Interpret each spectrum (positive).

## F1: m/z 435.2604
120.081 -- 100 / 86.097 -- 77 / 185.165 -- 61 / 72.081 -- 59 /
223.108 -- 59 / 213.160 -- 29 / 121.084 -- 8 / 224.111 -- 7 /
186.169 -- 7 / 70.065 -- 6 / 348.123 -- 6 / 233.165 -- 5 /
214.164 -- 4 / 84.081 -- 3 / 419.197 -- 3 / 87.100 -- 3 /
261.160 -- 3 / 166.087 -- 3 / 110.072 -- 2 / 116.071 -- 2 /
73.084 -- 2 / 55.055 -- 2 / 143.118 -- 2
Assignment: Ion C22H35N4O5+, likely [M+H]+ of C22H34N4O5; structure open. Class: Polypeptides. RT = 2.5 min.
Structure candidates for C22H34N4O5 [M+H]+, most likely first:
  CC(C)CC(NC(=O)C(N)C(C)C)C(=O)NC(Cc1ccccc1)C(=O)NCC(=O)O (in silico) (12%)
  CCC(C)C(NC(=O)C(N)C(C)C)C(=O)NC(Cc1ccccc1)C(=O)NCC(=O)O (in silico) (3%)
  something else (85%)
Assigned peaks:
  233.165 C14H21N2O+
  223.108 C11H15N2O3+
  213.160 C11H21N2O2+
  185.165 C10H21N2O+
  120.081 C8H10N+
  86.097 C5H12N+
  72.081 C4H10N+
  70.065 C4H8N+

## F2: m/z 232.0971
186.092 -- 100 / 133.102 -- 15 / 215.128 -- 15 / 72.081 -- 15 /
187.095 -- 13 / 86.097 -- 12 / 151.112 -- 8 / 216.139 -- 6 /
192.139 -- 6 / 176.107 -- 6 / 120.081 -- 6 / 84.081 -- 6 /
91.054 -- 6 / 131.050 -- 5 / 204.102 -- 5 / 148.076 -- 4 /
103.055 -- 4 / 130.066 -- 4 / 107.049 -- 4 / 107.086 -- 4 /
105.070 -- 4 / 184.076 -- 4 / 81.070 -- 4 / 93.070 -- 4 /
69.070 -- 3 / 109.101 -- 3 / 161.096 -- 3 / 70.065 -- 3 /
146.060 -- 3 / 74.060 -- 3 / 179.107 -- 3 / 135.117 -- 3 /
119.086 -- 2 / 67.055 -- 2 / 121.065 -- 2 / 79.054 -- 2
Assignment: Ion formula C13H14NO3+; adduct and structure open. RT = 2.4 min.
Structure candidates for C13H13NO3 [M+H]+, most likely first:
  O=C(O)C(Cc1ccccc1)N1CC=CC1=O (in silico) (8%)
  2-(furan-2-ylamino)-3-phenylpropanoic acid, O=C(O)C(Cc1ccccc1)Nc1ccco1 (4%)
  something else (88%)
Assigned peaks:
  204.102 C12H14NO2+ (loss of CO)
  186.092 C12H12NO+ (loss of CH2O2)
  176.107 C11H14NO+ (loss of C2O2)
  148.076 C9H10NO+ (loss of C4H4O2)
  133.102 C10H13+ (loss of C3HNO3)
  131.050 C9H7O+
  130.066 C9H8N+
  120.081 C8H10N+
  103.055 C8H7+
  91.054 C7H7+
  84.081 C5H10N+

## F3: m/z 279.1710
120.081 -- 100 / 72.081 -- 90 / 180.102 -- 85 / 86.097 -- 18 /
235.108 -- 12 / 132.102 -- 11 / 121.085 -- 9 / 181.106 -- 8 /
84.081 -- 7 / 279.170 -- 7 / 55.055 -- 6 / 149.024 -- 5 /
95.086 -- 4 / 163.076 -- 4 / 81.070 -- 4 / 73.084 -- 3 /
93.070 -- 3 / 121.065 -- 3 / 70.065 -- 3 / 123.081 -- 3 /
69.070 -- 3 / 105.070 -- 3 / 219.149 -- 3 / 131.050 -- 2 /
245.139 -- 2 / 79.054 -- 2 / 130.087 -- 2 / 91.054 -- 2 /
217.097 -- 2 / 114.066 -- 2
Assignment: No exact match. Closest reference: Valylphenylalanine, CC(C)C(N)C(=O)NC(Cc1ccccc1)C(=O)O ([M+H]+ 265.1547), shifted by +14.0157 (+CH2). 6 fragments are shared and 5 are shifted. That gives C15H22N2O3 ([M+H]+). The link is tentative. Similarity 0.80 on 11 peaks. RT = 2.4 min.
Assigned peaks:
  279.170 precursor
  180.102 C10H14NO2+ (loss of C5H9NO)
  163.076 C10H11O2+
  131.050 C9H7O+
  121.065 C8H9O+
  120.081 C8H10N+
  105.070 C8H9+
  95.086 C7H11+
  93.070 C7H9+
  91.054 C7H7+
  86.097 C5H12N+
  81.070 C6H9+
  79.054 C6H7+
  72.081 C4H10N+

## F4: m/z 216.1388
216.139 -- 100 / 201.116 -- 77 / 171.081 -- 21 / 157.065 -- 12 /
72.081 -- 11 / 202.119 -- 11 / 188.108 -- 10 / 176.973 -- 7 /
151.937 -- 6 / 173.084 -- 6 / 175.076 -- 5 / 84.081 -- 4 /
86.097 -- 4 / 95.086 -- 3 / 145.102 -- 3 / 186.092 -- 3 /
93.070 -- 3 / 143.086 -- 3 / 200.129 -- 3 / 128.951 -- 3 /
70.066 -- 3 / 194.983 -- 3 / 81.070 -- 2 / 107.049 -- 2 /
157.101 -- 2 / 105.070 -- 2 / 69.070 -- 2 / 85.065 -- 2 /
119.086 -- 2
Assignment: Ion formula C14H18NO+; adduct and structure open. RT = 2.6 min.
Assigned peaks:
  216.139 precursor
  201.116 C13H15NO+•
  188.108 C12H14NO+ (loss of C2H4)
  171.081 C12H11O+ (loss of C2H7N)
  157.065 C11H9O+ (loss of C3H9N)
  86.097 C5H12N+
  84.081 C5H10N+
  72.081 C4H10N+

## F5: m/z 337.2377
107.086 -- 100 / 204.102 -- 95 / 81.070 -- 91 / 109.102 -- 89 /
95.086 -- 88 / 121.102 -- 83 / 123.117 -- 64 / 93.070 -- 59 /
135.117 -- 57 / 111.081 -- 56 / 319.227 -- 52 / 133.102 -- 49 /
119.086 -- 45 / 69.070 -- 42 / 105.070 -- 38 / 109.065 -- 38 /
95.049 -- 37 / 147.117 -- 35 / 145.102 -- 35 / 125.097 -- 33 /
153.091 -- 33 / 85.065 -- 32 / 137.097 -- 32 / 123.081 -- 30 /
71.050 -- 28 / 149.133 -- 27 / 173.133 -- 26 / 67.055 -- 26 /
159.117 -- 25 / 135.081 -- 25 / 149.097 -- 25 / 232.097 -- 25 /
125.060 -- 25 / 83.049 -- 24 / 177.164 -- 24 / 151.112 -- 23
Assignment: Ion formula C20H33O4+; adduct and structure open. Class: Prenol lipids. RT = 3.1 min.
Assigned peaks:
  319.227 C20H31O3+ (loss of H2O)
  177.164 C13H21+
  173.133 C13H17+
  159.117 C12H15+
  153.091 C9H13O2+
  151.112 C10H15O+
  149.133 C11H17+
  149.097 C10H13O+
  147.117 C11H15+
  145.102 C11H13+
  137.097 C9H13O+
  135.117 C10H15+
  135.081 C9H11O+
  133.102 C10H13+
  125.097 C8H13O+
  125.060 C7H9O2+
  123.117 C9H15+
  123.081 C8H11O+
  121.102 C9H13+
  119.086 C9H11+
  111.081 C7H11O+
  109.102 C8H13+
  109.065 C7H9O+
  107.086 C8H11+
  105.070 C8H9+
  95.086 C7H11+
  95.049 C6H7O+
  93.070 C7H9+
  85.065 C5H9O+
  83.049 C5H7O+
  81.070 C6H9+
  71.050 C4H7O+
  69.070 C5H9+
  67.055 C5H7+

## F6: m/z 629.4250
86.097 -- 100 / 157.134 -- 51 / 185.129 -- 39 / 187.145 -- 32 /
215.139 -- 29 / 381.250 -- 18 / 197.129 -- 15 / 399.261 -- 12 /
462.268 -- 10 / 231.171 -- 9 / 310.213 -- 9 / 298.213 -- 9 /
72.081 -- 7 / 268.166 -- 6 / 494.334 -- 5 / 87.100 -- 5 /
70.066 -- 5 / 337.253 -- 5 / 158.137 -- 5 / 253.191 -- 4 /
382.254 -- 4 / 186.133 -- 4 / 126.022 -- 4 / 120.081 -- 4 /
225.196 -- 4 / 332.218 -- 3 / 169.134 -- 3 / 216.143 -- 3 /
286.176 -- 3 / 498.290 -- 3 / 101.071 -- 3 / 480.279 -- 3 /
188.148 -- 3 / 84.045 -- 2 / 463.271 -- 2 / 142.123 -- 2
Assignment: Ion C30H57N6O8+, likely [M+H]+ of C30H56N6O8; structure open. RT = 3.0 min.
Assigned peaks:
  494.334 C25H44N5O5+
  399.261 C19H35N4O5+
  337.253 C24H33O+
  310.213 C16H28N3O3+
  298.213 C15H28N3O3+
  268.166 C13H22N3O3+
  253.191 C14H25N2O2+
  231.171 C11H23N2O3+
  215.139 C10H19N2O3+
  197.129 C10H17N2O2+
  187.145 C9H19N2O2+
  185.129 C9H17N2O2+
  157.134 C8H17N2O+
  86.097 C5H12N+
  72.081 C4H10N+
  70.066 C4H8N+

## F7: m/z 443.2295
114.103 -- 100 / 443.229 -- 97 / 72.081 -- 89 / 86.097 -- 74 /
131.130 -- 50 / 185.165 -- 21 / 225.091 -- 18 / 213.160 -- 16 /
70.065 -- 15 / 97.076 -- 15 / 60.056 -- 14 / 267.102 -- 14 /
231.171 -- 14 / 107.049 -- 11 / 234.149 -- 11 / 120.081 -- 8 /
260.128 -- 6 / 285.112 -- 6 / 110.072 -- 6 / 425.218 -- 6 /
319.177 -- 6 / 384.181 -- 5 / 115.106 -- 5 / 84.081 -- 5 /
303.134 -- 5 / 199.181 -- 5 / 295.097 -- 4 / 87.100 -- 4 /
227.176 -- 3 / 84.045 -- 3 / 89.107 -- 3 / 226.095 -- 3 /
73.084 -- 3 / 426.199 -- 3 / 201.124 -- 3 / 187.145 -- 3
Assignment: Ion C23H31N4O5+, likely [M+H]+ of C23H30N4O5; structure open. RT = 2.6 min.
Assigned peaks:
  443.229 precursor
  425.218 C23H29N4O4+ (loss of H2O)
  384.181 C22H26NO5+ (loss of CH5N3)
  319.177 C16H23N4O3+
  303.134 C16H19N2O4+
  295.097 C18H15O4+
  285.112 C17H17O4+
  267.102 C17H15O3+
  260.128 C15H18NO3+
  234.149 C14H20NO2+
  231.171 C11H23N2O3+
  225.091 C15H13O2+
  213.160 C11H21N2O2+
  199.181 C11H23N2O+
  185.165 C10H21N2O+
  131.130 C5H15N4+
  120.081 C8H10N+
  114.103 C5H12N3+
  110.072 C5H8N3+
  107.049 C7H7O+
  97.076 C5H9N2+
  86.097 C5H12N+
  84.081 C5H10N+
  72.081 C4H10N+
  70.065 C4H8N+

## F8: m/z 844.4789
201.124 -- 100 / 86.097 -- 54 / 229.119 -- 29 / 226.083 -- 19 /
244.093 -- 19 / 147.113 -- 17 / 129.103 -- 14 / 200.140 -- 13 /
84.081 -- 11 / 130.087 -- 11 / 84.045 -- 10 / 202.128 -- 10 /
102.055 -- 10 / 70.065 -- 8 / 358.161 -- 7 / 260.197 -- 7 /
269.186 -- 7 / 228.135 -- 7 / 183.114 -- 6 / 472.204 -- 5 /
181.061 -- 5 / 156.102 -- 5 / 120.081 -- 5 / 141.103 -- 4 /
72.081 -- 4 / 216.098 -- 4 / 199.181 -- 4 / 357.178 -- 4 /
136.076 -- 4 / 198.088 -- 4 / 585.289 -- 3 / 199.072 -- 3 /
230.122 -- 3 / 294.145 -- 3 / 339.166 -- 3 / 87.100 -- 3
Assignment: Ion C37H66N9O13+, likely [M+H]+ of C37H65N9O13; structure open. RT = 2.5 min.
Assigned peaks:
  269.186 C14H25N2O3+
  260.197 C12H26N3O3+
  244.093 C9H14N3O5+
  229.119 C10H17N2O4+
  228.135 C10H18N3O3+
  226.083 C9H12N3O4+
  216.098 C8H14N3O4+
  201.124 C9H17N2O3+
  200.140 C9H18N3O2+
  183.114 C9H15N2O2+
  181.061 C8H9N2O3+
  156.102 C8H14NO2+
  147.113 C6H15N2O2+
  141.103 C7H13N2O+
  130.087 C6H12NO2+
  129.103 C6H13N2O+
  120.081 C8H10N+
  102.055 C4H8NO2+
  86.097 C5H12N+
  84.081 C5H10N+
  84.045 C4H6NO+
  72.081 C4H10N+
  70.065 C4H8N+

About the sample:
Organism or sample type: Mus musculus
MS platform: Q-Exactive
Preparation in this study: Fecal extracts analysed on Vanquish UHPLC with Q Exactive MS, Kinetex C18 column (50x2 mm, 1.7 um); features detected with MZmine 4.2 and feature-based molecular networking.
Genotype: Apoe knockout
Material: feces
Project: ApoEKO IHC mousegut
MassIVE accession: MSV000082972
